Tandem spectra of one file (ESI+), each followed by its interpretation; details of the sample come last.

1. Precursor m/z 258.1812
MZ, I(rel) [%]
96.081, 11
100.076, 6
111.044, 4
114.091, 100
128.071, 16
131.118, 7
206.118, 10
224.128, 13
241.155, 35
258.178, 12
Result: C12H24N3O3+; most likely C12H23N3O3 as [M+H]+. No structure assigned. Likely class: Fatty Acyls. RT 124 s.
Chance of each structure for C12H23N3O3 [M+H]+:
  NC(=O)CCCCCNC(=O)CCCCC(N)=O (in silico): 18%
  other: 82%
Peak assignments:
  m/z 241.155 C12H21N2O3+ (loss of NH3)
  m/z 131.118 C6H15N2O+
  m/z 128.071 C6H10NO2+
  m/z 114.091 C6H12NO+
  m/z 111.044 C6H7O2+
  m/z 100.076 C5H10NO+
  m/z 96.081 C6H10N+

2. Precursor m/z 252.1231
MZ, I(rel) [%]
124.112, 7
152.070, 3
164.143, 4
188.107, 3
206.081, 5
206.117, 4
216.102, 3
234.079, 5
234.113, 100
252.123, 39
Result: C13H18NO4+; most likely C13H17NO4 as [M+H]+. No structure assigned. RT 128 s.
Peak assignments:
  m/z 252.123 C13H18NO4+ precursor
  m/z 234.113 C13H16NO3+ (loss of H2O)
  m/z 206.081 C11H12NO3+ (loss of C2H6O)
  m/z 124.112 C8H14N+

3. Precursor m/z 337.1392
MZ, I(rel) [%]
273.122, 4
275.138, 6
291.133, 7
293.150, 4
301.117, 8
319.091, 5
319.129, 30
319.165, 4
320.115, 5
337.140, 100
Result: Ion formula probably C16H21N2O6+. RT 129 s.
Peak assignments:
  m/z 337.140 C16H21N2O6+ precursor
  m/z 319.129 C16H19N2O5+ (loss of H2O)
  m/z 301.117 C16H17N2O4+ (loss of 2 H2O)
  m/z 293.150 C15H21N2O4+ (loss of CO2)
  m/z 291.133 C15H19N2O4+ (loss of CH2O2)
  m/z 275.138 C15H19N2O3+ (loss of CH2O3)
  m/z 273.122 C12H19NO6+•

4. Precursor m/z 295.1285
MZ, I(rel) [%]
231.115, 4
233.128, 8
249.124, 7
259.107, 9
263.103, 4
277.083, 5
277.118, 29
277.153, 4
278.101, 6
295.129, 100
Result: Ion formula C14H19N2O5+; adduct and structure open. RT 130 s.
Peak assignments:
  m/z 295.129 C14H19N2O5+ precursor
  m/z 277.118 C14H17N2O4+ (loss of H2O)
  m/z 263.103 C13H15N2O4+ (loss of CH4O)
  m/z 259.107 C14H15N2O3+ (loss of 2 H2O)
  m/z 249.124 C13H17N2O3+ (loss of CH2O2)
  m/z 233.128 C13H17N2O2+ (loss of CH2O3)

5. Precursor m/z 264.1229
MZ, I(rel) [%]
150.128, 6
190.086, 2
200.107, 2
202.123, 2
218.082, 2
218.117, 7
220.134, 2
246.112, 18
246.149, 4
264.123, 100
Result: C14H18NO4+; most likely C14H17NO4 as [M+H]+. No structure assigned. RT 131 s.
Peak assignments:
  m/z 264.123 C14H18NO4+ precursor
  m/z 246.112 C14H16NO3+ (loss of H2O)
  m/z 220.134 C13H18NO2+ (loss of CO2)
  m/z 218.117 C13H16NO2+ (loss of CH2O2)
  m/z 218.082 C12H12NO3+ (loss of C2H6O)
  m/z 202.123 C13H16NO+ (loss of CH2O3)
  m/z 200.107 C13H14NO+ (loss of CH2O2 + H2O)
  m/z 190.086 C11H12NO2+ (loss of C3H6O2)
  m/z 150.128 C10H16N+

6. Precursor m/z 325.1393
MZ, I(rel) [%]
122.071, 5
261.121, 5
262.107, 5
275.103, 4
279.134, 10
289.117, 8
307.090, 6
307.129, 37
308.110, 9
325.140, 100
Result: Ion formula C15H21N2O6+; adduct and structure open. RT 132 s.
Peak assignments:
  m/z 325.140 C15H21N2O6+ precursor
  m/z 307.129 C15H19N2O5+ (loss of H2O)
  m/z 289.117 C15H17N2O4+ (loss of 2 H2O)
  m/z 279.134 C14H19N2O4+ (loss of CH2O2)
  m/z 275.103 C14H15N2O4+ (loss of CH6O2)
  m/z 262.107 C14H16NO4+ (loss of CH5NO2)

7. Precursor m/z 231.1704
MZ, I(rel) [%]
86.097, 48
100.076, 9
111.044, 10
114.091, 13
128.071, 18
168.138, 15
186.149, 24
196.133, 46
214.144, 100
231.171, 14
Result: C11H23N2O3+; most likely C11H22N2O3 as [M+H]+. No structure assigned. Likely class: Fatty Acyls. RT 132 s.
Chance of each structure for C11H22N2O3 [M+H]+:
  NC(=O)CCCCC(=O)NCCCCCO (in silico): 14%
  other: 86%
Peak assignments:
  m/z 231.171 C11H23N2O3+ precursor
  m/z 214.144 C11H20NO3+ (loss of NH3)
  m/z 196.133 C11H18NO2+ (loss of H2O + NH3)
  m/z 186.149 C10H20NO2+ (loss of CH3NO)
  m/z 168.138 C10H18NO+ (loss of CH5NO2)
  m/z 128.071 C6H10NO2+
  m/z 114.091 C6H12NO+
  m/z 111.044 C6H7O2+
  m/z 100.076 C5H10NO+
  m/z 86.097 C5H12N+

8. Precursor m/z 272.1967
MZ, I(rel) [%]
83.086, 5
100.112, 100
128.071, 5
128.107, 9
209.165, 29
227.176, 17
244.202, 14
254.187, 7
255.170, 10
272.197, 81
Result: C13H26N3O3+; most likely C13H25N3O3 as [M+H]+. No structure assigned. RT 132 s.
Peak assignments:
  m/z 272.197 C13H26N3O3+ precursor
  m/z 255.170 C13H23N2O3+ (loss of NH3)
  m/z 254.187 C13H24N3O2+ (loss of H2O)
  m/z 244.202 C12H26N3O2+ (loss of CO)
  m/z 227.176 C12H23N2O2+ (loss of CH3NO)
  m/z 209.165 C12H21N2O+ (loss of CH5NO2)
  m/z 128.107 C7H14NO+
  m/z 128.071 C6H10NO2+
  m/z 100.112 C6H14N+
  m/z 83.086 C6H11+

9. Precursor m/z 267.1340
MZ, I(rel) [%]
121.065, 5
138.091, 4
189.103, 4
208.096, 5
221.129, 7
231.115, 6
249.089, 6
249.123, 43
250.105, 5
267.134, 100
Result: Ion formula C13H19N2O4+; adduct and structure open. RT 136 s.
Peak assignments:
  m/z 267.134 C13H19N2O4+ precursor
  m/z 249.123 C13H17N2O3+ (loss of H2O)
  m/z 221.129 C12H17N2O2+ (loss of CH2O2)
  m/z 208.096 C11H14NO3+ (loss of C2H5NO)
  m/z 189.103 C11H13N2O+ (loss of C2H6O3)
  m/z 138.091 C8H12NO+
  m/z 121.065 C8H9O+

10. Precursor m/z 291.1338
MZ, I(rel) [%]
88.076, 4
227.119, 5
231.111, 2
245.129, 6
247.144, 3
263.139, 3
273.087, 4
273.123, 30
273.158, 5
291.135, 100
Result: Ion formula C15H19N2O4+; adduct and structure open. RT 136 s.
Peak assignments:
  m/z 291.135 C15H19N2O4+ precursor
  m/z 273.123 C15H17N2O3+ (loss of H2O)
  m/z 263.139 C14H19N2O3+ (loss of CO)
  m/z 247.144 C14H19N2O2+ (loss of CO2)
  m/z 245.129 C14H17N2O2+ (loss of CH2O2)
  m/z 227.119 C14H15N2O+ (loss of CH2O2 + H2O)
  m/z 88.076 C4H10NO+

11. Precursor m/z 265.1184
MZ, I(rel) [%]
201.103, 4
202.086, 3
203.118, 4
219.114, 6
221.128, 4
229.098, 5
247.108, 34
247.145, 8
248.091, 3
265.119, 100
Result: Ion formula C13H17N2O4+; adduct and structure open. RT 137 s.
Peak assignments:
  m/z 265.119 C13H17N2O4+ precursor
  m/z 248.091 C13H14NO4+ (loss of NH3)
  m/z 247.108 C13H15N2O3+ (loss of H2O)
  m/z 229.098 C13H13N2O2+ (loss of 2 H2O)
  m/z 221.128 C12H17N2O2+ (loss of CO2)
  m/z 203.118 C12H15N2O+ (loss of CH2O3)
  m/z 202.086 C12H12NO2+ (loss of CH5NO2)
  m/z 201.103 C12H13N2O+ (loss of CH2O2 + H2O)

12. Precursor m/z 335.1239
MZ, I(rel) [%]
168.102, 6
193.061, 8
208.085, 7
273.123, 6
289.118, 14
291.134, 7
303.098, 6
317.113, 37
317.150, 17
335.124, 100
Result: Ion formula C16H19N2O6+; adduct and structure open. RT 140 s.
Peak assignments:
  m/z 335.124 C16H19N2O6+ precursor
  m/z 317.113 C16H17N2O5+ (loss of H2O)
  m/z 303.098 C15H15N2O5+ (loss of CH4O)
  m/z 291.134 C15H19N2O4+ (loss of CO2)
  m/z 289.118 C15H17N2O4+ (loss of CH2O2)
  m/z 273.123 C15H17N2O3+ (loss of CH2O3)
  m/z 208.085 C10H12N2O3+•
  m/z 193.061 C9H9N2O3+
  m/z 168.102 C9H14NO2+

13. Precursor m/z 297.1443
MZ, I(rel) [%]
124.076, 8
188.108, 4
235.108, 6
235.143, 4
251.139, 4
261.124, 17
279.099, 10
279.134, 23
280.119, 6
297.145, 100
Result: Ion formula C14H21N2O5+; adduct and structure open. RT 142 s.
Peak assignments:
  m/z 297.145 C14H21N2O5+ precursor
  m/z 280.119 C14H18NO5+ (loss of NH3)
  m/z 279.134 C14H19N2O4+ (loss of H2O)
  m/z 261.124 C14H17N2O3+ (loss of 2 H2O)
  m/z 251.139 C13H19N2O3+ (loss of CH2O2)
  m/z 235.143 C13H19N2O2+ (loss of CH2O3)
  m/z 235.108 C12H15N2O3+ (loss of C2H6O2)
  m/z 188.108 C12H14NO+
  m/z 124.076 C7H10NO+

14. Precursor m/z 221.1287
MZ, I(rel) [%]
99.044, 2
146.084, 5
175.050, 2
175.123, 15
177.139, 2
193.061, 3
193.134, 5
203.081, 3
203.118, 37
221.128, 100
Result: Ion formula C12H17N2O2+; adduct and structure open. RT 145 s.
Peak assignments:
  m/z 221.128 C12H17N2O2+ precursor
  m/z 203.118 C12H15N2O+ (loss of H2O)
  m/z 193.134 C11H17N2O+ (loss of CO)
  m/z 177.139 C11H17N2+ (loss of CO2)
  m/z 175.123 C11H15N2+ (loss of CH2O2)
  m/z 146.084 C9H10N2+•
  m/z 99.044 C5H7O2+

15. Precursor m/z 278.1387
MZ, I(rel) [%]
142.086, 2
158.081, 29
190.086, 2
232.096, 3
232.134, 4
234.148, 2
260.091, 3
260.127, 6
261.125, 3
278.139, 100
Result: Ion formula C15H20NO4+; adduct and structure open. RT 146 s.
Peak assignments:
  m/z 278.139 C15H20NO4+ precursor
  m/z 260.127 C15H18NO3+ (loss of H2O)
  m/z 232.134 C14H18NO2+ (loss of CH2O2)
  m/z 232.096 C13H14NO3+ (loss of C2H6O)
  m/z 190.086 C11H12NO2+ (loss of C4H8O2)
  m/z 158.081 C7H12NO3+
  m/z 142.086 C7H12NO2+

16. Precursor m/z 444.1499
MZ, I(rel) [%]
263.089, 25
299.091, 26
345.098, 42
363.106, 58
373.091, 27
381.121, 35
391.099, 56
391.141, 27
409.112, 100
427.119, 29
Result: C19H26NO11+; most likely C19H22O11 as [M+NH4]+. No structure assigned. RT 150 s.
Peak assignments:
  m/z 409.112 C19H21O10+ (loss of H2O + NH3)
  m/z 373.091 C19H17O8+ (loss of H9NO3)
  m/z 363.106 C18H19O8+ (loss of CH7NO3)
  m/z 345.098 C18H17O7+ (loss of CH9NO4)
  m/z 299.091 C17H15O5+

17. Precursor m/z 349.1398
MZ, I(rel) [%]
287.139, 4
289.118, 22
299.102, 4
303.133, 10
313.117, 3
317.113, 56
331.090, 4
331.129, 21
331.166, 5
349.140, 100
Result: C17H21N2O6+; most likely C17H20N2O6 as [M+H]+. No structure assigned. RT 151 s.
Peak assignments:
  m/z 349.140 C17H21N2O6+ precursor
  m/z 331.129 C17H19N2O5+ (loss of H2O)
  m/z 317.113 C16H17N2O5+ (loss of CH4O)
  m/z 313.117 C17H17N2O4+ (loss of 2 H2O)
  m/z 303.133 C16H19N2O4+ (loss of CH2O2)
  m/z 299.102 C16H15N2O4+ (loss of CH6O2)
  m/z 289.118 C15H17N2O4+ (loss of C2H4O2)
  m/z 287.139 C16H19N2O3+ (loss of CH2O3)

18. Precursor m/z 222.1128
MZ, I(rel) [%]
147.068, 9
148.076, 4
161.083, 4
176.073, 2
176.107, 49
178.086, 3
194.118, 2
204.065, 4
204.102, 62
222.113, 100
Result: Ion formula C12H16NO3+; adduct and structure open. RT 154 s.
Peak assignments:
  m/z 222.113 C12H16NO3+ precursor
  m/z 204.102 C12H14NO2+ (loss of H2O)
  m/z 178.086 C10H12NO2+ (loss of C2H4O)
  m/z 176.107 C11H14NO+ (loss of CH2O2)
  m/z 148.076 C9H10NO+ (loss of C3H6O2)
  m/z 147.068 C9H9NO+•

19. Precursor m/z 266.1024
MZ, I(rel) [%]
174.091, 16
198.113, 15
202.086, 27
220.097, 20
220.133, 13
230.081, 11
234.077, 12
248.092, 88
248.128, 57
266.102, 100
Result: Ion formula C13H16NO5+; adduct and structure open. RT 154 s.
Peak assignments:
  m/z 266.102 C13H16NO5+ precursor
  m/z 248.092 C13H14NO4+ (loss of H2O)
  m/z 234.077 C12H12NO4+ (loss of CH4O)
  m/z 230.081 C13H12NO3+ (loss of 2 H2O)
  m/z 220.097 C12H14NO3+ (loss of CH2O2)
  m/z 202.086 C12H12NO2+ (loss of CH2O2 + H2O)
  m/z 174.091 C11H12NO+ (loss of C2H4O4)

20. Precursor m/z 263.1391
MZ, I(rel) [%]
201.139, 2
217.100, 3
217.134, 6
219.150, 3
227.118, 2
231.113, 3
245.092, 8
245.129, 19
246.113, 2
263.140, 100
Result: Ion formula C14H19N2O3+; adduct and structure open. RT 155 s.
Peak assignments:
  m/z 263.140 C14H19N2O3+ precursor
  m/z 246.113 C14H16NO3+ (loss of NH3)
  m/z 245.129 C14H17N2O2+ (loss of H2O)
  m/z 231.113 C13H15N2O2+ (loss of CH4O)
  m/z 227.118 C14H15N2O+ (loss of 2 H2O)
  m/z 219.150 C13H19N2O+ (loss of CO2)
  m/z 217.134 C13H17N2O+ (loss of CH2O2)
  m/z 201.139 C13H17N2+ (loss of CH2O3)

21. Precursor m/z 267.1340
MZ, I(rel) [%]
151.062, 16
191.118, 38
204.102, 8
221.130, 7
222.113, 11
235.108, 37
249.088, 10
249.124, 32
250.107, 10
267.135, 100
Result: C13H19N2O4+; most likely C13H18N2O4 as [M+H]+. No structure assigned. RT 156 s.
Peak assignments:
  m/z 267.135 C13H19N2O4+ precursor
  m/z 250.107 C13H16NO4+ (loss of NH3)
  m/z 249.124 C13H17N2O3+ (loss of H2O)
  m/z 235.108 C12H15N2O3+ (loss of CH4O)
  m/z 222.113 C12H16NO3+ (loss of CH3NO)
  m/z 204.102 C12H14NO2+ (loss of CH5NO2)
  m/z 191.118 C11H15N2O+ (loss of C2H4O3)

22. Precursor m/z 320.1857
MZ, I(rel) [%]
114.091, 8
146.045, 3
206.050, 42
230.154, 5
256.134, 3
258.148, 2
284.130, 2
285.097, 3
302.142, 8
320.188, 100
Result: Not annotated. RT 156 s.

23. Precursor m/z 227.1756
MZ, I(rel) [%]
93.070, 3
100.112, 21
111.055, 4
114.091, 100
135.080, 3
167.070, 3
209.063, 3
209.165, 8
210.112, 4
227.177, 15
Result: Ion formula C12H23N2O2+; adduct and structure open. RT 162 s.
Peak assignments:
  m/z 227.177 C12H23N2O2+ precursor
  m/z 209.165 C12H21N2O+ (loss of H2O)
  m/z 114.091 C6H12NO+
  m/z 100.112 C6H14N+

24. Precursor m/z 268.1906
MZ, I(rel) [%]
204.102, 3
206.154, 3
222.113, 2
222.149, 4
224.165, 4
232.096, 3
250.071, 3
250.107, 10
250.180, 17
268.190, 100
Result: Ion formula C15H26NO3+; adduct and structure open. RT 164 s.
Peak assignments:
  m/z 268.190 C15H26NO3+ precursor
  m/z 250.180 C15H24NO2+ (loss of H2O)
  m/z 224.165 C13H22NO2+ (loss of C2H4O)
  m/z 222.149 C13H20NO2+ (loss of C2H6O)
  m/z 206.154 C13H20NO+ (loss of C2H6O2)

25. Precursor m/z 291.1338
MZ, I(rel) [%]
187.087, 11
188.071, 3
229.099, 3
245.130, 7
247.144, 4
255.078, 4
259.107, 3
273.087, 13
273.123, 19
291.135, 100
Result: Ion formula C15H19N2O4+; adduct and structure open. RT 165 s.
Peak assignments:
  m/z 291.135 C15H19N2O4+ precursor
  m/z 273.123 C15H17N2O3+ (loss of H2O)
  m/z 259.107 C14H15N2O3+ (loss of CH4O)
  m/z 247.144 C14H19N2O2+ (loss of CO2)
  m/z 188.071 C11H10NO2+
  m/z 187.087 C11H11N2O+

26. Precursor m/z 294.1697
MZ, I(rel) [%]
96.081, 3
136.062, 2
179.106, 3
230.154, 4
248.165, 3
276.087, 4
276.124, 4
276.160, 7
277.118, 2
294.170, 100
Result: Ion formula C16H24NO4+; adduct and structure open. RT 167 s.
Peak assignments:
  m/z 294.170 C16H24NO4+ precursor
  m/z 276.160 C16H22NO3+ (loss of H2O)
  m/z 248.165 C15H22NO2+ (loss of CH2O2)
  m/z 230.154 C15H20NO+ (loss of CH2O2 + H2O)
  m/z 179.106 C11H15O2+
  m/z 96.081 C6H10N+

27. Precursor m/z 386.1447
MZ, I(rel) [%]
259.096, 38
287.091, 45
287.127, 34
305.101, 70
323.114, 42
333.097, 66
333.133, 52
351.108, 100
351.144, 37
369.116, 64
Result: C17H24NO9+; most likely C17H20O9 as [M+NH4]+. No structure assigned. RT 168 s.
Peak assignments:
  m/z 351.108 C17H19O8+ (loss of H2O + NH3)
  m/z 333.097 C17H17O7+ (loss of 2 H2O + NH3)
  m/z 323.114 C16H19O7+ (loss of CH5NO2)
  m/z 305.101 C16H17O6+ (loss of CH7NO3)
  m/z 287.091 C16H15O5+ (loss of CH9NO4)
  m/z 259.096 C15H15O4+

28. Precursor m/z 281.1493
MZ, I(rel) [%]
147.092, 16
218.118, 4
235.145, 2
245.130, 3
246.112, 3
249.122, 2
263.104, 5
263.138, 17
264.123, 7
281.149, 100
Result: Ion formula C14H21N2O4+; adduct and structure open. RT 171 s.
Peak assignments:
  m/z 281.149 C14H21N2O4+ precursor
  m/z 264.123 C14H18NO4+ (loss of NH3)
  m/z 263.138 C14H19N2O3+ (loss of H2O)
  m/z 249.122 C13H17N2O3+ (loss of CH4O)
  m/z 246.112 C14H16NO3+ (loss of H2O + NH3)
  m/z 218.118 C13H16NO2+ (loss of CH5NO2)
  m/z 147.092 C9H11N2+

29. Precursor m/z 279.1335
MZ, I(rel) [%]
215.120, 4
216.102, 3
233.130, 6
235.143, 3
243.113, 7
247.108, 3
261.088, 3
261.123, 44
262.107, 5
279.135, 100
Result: Ion formula C14H19N2O4+; adduct and structure open. RT 172 s.
Peak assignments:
  m/z 279.135 C14H19N2O4+ precursor
  m/z 262.107 C14H16NO4+ (loss of NH3)
  m/z 261.123 C14H17N2O3+ (loss of H2O)
  m/z 247.108 C13H15N2O3+ (loss of CH4O)
  m/z 243.113 C14H15N2O2+ (loss of 2 H2O)
  m/z 235.143 C13H19N2O2+ (loss of CO2)
  m/z 216.102 C13H14NO2+ (loss of CH5NO2)

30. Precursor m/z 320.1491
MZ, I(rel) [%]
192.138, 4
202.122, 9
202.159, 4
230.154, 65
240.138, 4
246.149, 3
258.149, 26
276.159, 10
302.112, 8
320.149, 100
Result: C17H22NO5+; most likely C17H21NO5 as [M+H]+. No structure assigned. RT 172 s.
Peak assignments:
  m/z 320.149 C17H22NO5+ precursor
  m/z 276.159 C16H22NO3+ (loss of CO2)
  m/z 258.149 C16H20NO2+ (loss of CH2O3)
  m/z 246.149 C15H20NO2+ (loss of C2H2O3)
  m/z 240.138 C16H18NO+ (loss of CH4O4)
  m/z 230.154 C15H20NO+ (loss of C2H2O4)
  m/z 202.159 C14H20N+
  m/z 202.122 C13H16NO+
  m/z 192.138 C12H18NO+

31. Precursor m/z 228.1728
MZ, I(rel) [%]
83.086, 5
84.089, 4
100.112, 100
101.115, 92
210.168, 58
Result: Unassigned. RT 172 s.

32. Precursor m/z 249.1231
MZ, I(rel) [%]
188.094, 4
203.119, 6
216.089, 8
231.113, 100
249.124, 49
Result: C13H17N2O3+; most likely C13H16N2O3 as [M+H]+. No structure assigned. RT 173 s.
Chance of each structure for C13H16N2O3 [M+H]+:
  CC1=C(N2CC2)C(=O)C(CCO)=C(N2CC2)C1=O: 7%
  Cc1c(CO)c2c(n1C)C(=O)C=C(N(C)C)C2=O: 7%
  other: 86%
Peak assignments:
  m/z 249.124 C13H17N2O3+ precursor
  m/z 231.113 C13H15N2O2+ (loss of H2O)
  m/z 203.119 C12H15N2O+ (loss of CH2O2)

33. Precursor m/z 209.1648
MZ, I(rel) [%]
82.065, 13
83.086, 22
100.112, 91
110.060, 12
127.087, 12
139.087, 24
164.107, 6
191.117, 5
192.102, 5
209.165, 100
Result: Ion formula C12H21N2O+; adduct and structure open. RT 173 s.
Peak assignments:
  m/z 209.165 C12H21N2O+ precursor
  m/z 164.107 C10H14NO+ (loss of C2H7N)
  m/z 139.087 C7H11N2O+ (loss of C5H10)
  m/z 127.087 C6H11N2O+ (loss of C6H10)
  m/z 110.060 C6H8NO+ (loss of C6H13N)
  m/z 100.112 C6H14N+
  m/z 83.086 C6H11+
  m/z 82.065 C5H8N+

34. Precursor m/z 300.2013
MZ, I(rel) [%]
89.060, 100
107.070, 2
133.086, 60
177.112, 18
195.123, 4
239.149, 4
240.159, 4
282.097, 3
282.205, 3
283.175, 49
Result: C12H26O7, seen as [M+NH4]+; assigned to Hexaethylene glycol, OCCOCCOCCOCCOCCOCCO. Likely class: Organooxygen compounds. RT 174 s.
Chance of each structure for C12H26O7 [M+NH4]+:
  Hexaethylene glycol, OCCOCCOCCOCCOCCOCCO: 95%
  other: 5%
Peak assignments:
  m/z 283.175 C12H27O7+ (loss of NH3)
  m/z 133.086 C6H13O3+ (*CCOCCOCCO)
  m/z 89.060 C4H9O2+ (*CCOCCO)

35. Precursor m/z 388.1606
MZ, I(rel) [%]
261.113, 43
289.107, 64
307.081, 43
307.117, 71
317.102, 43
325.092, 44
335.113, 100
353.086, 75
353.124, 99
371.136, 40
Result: C17H26NO9+; most likely C17H22O9 as [M+NH4]+. No structure assigned. RT 175 s.
Peak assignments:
  m/z 353.124 C17H21O8+ (loss of H2O + NH3)
  m/z 335.113 C17H19O7+ (loss of 2 H2O + NH3)
  m/z 325.092 C15H17O8+ (loss of C2H9NO)
  m/z 317.102 C17H17O6+ (loss of H9NO3)
  m/z 307.117 C16H19O6+ (loss of CH7NO3)
  m/z 307.081 C15H15O7+ (loss of C2H11NO2)
  m/z 289.107 C16H17O5+ (loss of CH9NO4)
  m/z 261.113 C15H17O4+

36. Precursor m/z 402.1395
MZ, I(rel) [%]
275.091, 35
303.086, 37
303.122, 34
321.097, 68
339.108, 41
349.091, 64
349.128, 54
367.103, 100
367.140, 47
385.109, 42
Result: C17H24NO10+; most likely C17H20O10 as [M+NH4]+. No structure assigned. RT 176 s.
Peak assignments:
  m/z 367.103 C17H19O9+ (loss of H2O + NH3)
  m/z 349.091 C17H17O8+ (loss of 2 H2O + NH3)
  m/z 339.108 C16H19O8+ (loss of CH5NO2)
  m/z 321.097 C16H17O7+ (loss of CH7NO3)
  m/z 303.086 C16H15O6+ (loss of CH9NO4)
  m/z 275.091 C15H15O5+

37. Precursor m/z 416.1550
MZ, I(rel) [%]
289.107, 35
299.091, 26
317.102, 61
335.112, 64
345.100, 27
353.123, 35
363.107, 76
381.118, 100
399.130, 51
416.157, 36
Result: C18H26NO10+; most likely C18H22O10 as [M+NH4]+. No structure assigned. RT 176 s.
Peak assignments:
  m/z 416.157 C18H26NO10+ precursor
  m/z 399.130 C18H23O10+ (loss of NH3)
  m/z 381.118 C18H21O9+ (loss of H2O + NH3)
  m/z 363.107 C18H19O8+ (loss of 2 H2O + NH3)
  m/z 353.123 C17H21O8+ (loss of CH5NO2)
  m/z 335.112 C17H19O7+ (loss of CH7NO3)
  m/z 317.102 C17H17O6+ (loss of CH9NO4)
  m/z 299.091 C17H15O5+
  m/z 289.107 C16H17O5+

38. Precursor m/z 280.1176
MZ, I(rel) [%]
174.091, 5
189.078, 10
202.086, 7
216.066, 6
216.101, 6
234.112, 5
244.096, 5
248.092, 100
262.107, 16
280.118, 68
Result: Ion formula C14H18NO5+; adduct and structure open. RT 176 s.
Peak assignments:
  m/z 280.118 C14H18NO5+ precursor
  m/z 262.107 C14H16NO4+ (loss of H2O)
  m/z 248.092 C13H14NO4+ (loss of CH4O)
  m/z 244.096 C14H14NO3+ (loss of 2 H2O)
  m/z 234.112 C13H16NO3+ (loss of CH2O2)
  m/z 216.101 C13H14NO2+ (loss of CH2O2 + H2O)
  m/z 216.066 C12H10NO3+ (loss of C2H8O2)
  m/z 202.086 C12H12NO2+ (loss of C2H6O3)
  m/z 174.091 C11H12NO+

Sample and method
Source given for the study: environmental samples
Acquired on: Q Exactive
Method: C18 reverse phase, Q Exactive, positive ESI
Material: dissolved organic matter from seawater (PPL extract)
Extract: solid phase extraction (PPL), methanol
Data set: Lab ETNP 2017 and 2018
Accession: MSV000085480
